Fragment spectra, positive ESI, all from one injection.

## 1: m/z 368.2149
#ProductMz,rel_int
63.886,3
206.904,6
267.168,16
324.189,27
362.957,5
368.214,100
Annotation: The ion is C16H31N3NaO5+. (p = 0.94). Eluted at 2.9 min.
Possible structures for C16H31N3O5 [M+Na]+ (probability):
  Thr-Leu-Leu, CC(C)CC(NC(=O)C(CC(C)C)NC(=O)C(N)C(C)O)C(=O)O 0.22
  COC(=O)C(NC(=O)C(CC(C)C)NC(=O)C(N)C(C)O)C(C)C (in silico) 0.03
  none of these 0.75
Peak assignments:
  m/z 267.168 C12H24N2NaO3+
  m/z 324.189 C14H27N3NaO4+ (C2H4O lost)
  m/z 368.214 C16H31N3NaO5+ precursor

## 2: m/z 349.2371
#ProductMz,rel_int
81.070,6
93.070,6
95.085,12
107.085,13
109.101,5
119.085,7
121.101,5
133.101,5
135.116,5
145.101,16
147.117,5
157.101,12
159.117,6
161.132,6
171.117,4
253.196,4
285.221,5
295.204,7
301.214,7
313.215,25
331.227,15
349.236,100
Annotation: Level 3: related to the [M+H-H2O]+ ion of aphidicolin, CC1(CO)C(O)CCC2(C)C1CCC1CC3CC12CCC3(O)CO, with +CO (+27.9949 Da). Ion formula C21H33O4+. The scaffold is a hypothesis. Eluted at 3.5 min.
Peak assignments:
  m/z 81.070 C6H9+
  m/z 93.070 C7H9+
  m/z 95.085 C7H11+
  m/z 107.085 C8H11+
  m/z 109.101 C8H13+
  m/z 119.085 C9H11+
  m/z 121.101 C9H13+
  m/z 133.101 C10H13+
  m/z 135.116 C10H15+
  m/z 145.101 C11H13+
  m/z 147.117 C11H15+
  m/z 157.101 C12H13+
  m/z 159.117 C12H15+
  m/z 161.132 C12H17+
  m/z 171.117 C13H15+
  m/z 285.221 C20H29O+ (CH2O2 + H2O lost)
  m/z 313.215 C21H29O2+ (2 H2O lost)
  m/z 331.227 C21H31O3+ (H2O lost)
  m/z 349.236 C21H33O4+ precursor

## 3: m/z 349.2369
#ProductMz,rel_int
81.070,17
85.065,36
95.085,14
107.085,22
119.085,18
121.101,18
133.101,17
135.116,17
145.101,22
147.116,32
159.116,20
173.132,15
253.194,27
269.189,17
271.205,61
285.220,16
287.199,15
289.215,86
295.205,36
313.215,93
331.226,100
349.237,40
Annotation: Level 3: related to the [M+H]+ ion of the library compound, C=CC1(C)CC(O)C2(CCC3C(C)(C(=O)O)CCCC3(C)C2=O)C1, with +CH2 (+14.0157 Da). Ion C21H33O4+, neutral C21H32O4. The link is tentative. Eluted at 4.1 min.
Peak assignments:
  m/z 107.085 C8H11+
  m/z 119.085 C9H11+
  m/z 121.101 C9H13+
  m/z 133.101 C10H13+
  m/z 135.116 C10H15+
  m/z 145.101 C11H13+
  m/z 147.116 C11H15+
  m/z 159.116 C12H15+
  m/z 173.132 C13H17+
  m/z 253.194 C19H25+ (C2H8O4 lost)
  m/z 271.205 C19H27O+ (C2H6O3 lost)
  m/z 285.220 C20H29O+ (CH2O2 + H2O lost)
  m/z 289.215 C19H29O2+ (C2H4O2 lost)
  m/z 295.205 C21H27O+ (3 H2O lost)
  m/z 313.215 C21H29O2+ (2 H2O lost)
  m/z 331.226 C21H31O3+ (H2O lost)
  m/z 349.237 C21H33O4+ precursor

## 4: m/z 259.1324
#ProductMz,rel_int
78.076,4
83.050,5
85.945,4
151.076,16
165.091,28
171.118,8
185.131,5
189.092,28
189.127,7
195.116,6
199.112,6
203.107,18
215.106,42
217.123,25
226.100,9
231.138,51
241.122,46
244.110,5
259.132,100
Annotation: The ion is C16H19O3+. (p = 1.00). Eluted at 4.2 min.
Possible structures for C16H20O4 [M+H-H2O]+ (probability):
  CC(=CCC1=C(C)C(=O)C(C)=C(C)C1=O)CCC(=O)O 0.22
  Cc1c(C)c(O)c(C=CC2(C)CCC(=O)O2)c(C)c1O 0.14
  none of these 0.64
Peak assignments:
  m/z 83.050 C5H7O+
  m/z 151.076 C9H11O2+
  m/z 165.091 C10H13O2+ (C6H6O lost)
  m/z 189.092 C12H13O2+ (C4H6O lost)
  m/z 189.127 C13H17O+ (C3H2O2 lost)
  m/z 195.116 C15H15+ (CH2O2 + H2O lost)
  m/z 199.112 C14H15O+ (C2H4O2 lost)
  m/z 203.107 C13H15O2+ (C3H4O lost)
  m/z 215.106 C14H15O2+ (C2H4O lost)
  m/z 217.123 C14H17O2+ (C2H2O lost)
  m/z 231.138 C15H19O2+ (CO lost)
  m/z 241.122 C16H17O2+ (H2O lost)
  m/z 259.132 C16H19O3+ precursor

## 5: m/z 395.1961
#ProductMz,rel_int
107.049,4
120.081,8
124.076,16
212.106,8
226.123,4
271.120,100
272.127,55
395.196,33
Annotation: Ion formula probably C23H27N2O4+. (p = 0.59). Eluted at 4.3 min.
Peak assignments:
  m/z 107.049 C7H7O+
  m/z 120.081 C8H10N+
  m/z 124.076 C7H10NO+
  m/z 212.106 C14H14NO+
  m/z 226.123 C15H16NO+
  m/z 271.120 C16H17NO3+•
  m/z 272.127 C16H18NO3+
  m/z 395.196 C23H27N2O4+ precursor

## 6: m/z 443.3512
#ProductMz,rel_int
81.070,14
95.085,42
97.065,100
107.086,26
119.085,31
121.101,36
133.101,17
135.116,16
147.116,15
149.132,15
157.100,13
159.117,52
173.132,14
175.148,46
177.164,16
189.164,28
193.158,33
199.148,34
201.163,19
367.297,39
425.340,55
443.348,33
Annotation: Likely formula C29H46O3 ([M+H]+, ion C29H47O3+). (p = 0.79). Eluted at 6.4 min.
Peak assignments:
  m/z 81.070 C6H9+
  m/z 95.085 C7H11+
  m/z 97.065 C6H9O+
  m/z 107.086 C8H11+
  m/z 119.085 C9H11+
  m/z 121.101 C9H13+
  m/z 133.101 C10H13+
  m/z 135.116 C10H15+
  m/z 147.116 C11H15+
  m/z 149.132 C11H17+
  m/z 157.100 C12H13+
  m/z 159.117 C12H15+
  m/z 173.132 C13H17+
  m/z 175.148 C13H19+
  m/z 177.164 C13H21+
  m/z 189.164 C14H21+
  m/z 193.158 C13H21O+
  m/z 199.148 C15H19+
  m/z 201.163 C15H21+
  m/z 425.340 C29H45O2+ (H2O lost)
  m/z 443.348 C29H47O3+ precursor

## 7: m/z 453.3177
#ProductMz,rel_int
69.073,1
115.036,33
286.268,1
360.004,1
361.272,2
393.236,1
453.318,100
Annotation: Likely formula C24H46O6 ([M+Na]+, ion C24H46NaO6+). (p = 0.95). Eluted at 6.6 min.
Peak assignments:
  m/z 115.036 C3H8NaO3+
  m/z 453.318 C24H46NaO6+ precursor

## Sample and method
Organism or sample type: Rattus
Acquired on: Q Exactive
Preparation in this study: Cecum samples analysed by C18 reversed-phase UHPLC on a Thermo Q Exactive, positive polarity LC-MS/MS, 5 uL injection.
Material: cecum
Method: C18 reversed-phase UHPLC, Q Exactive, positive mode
Title: SEED - Rat Cecum
Repository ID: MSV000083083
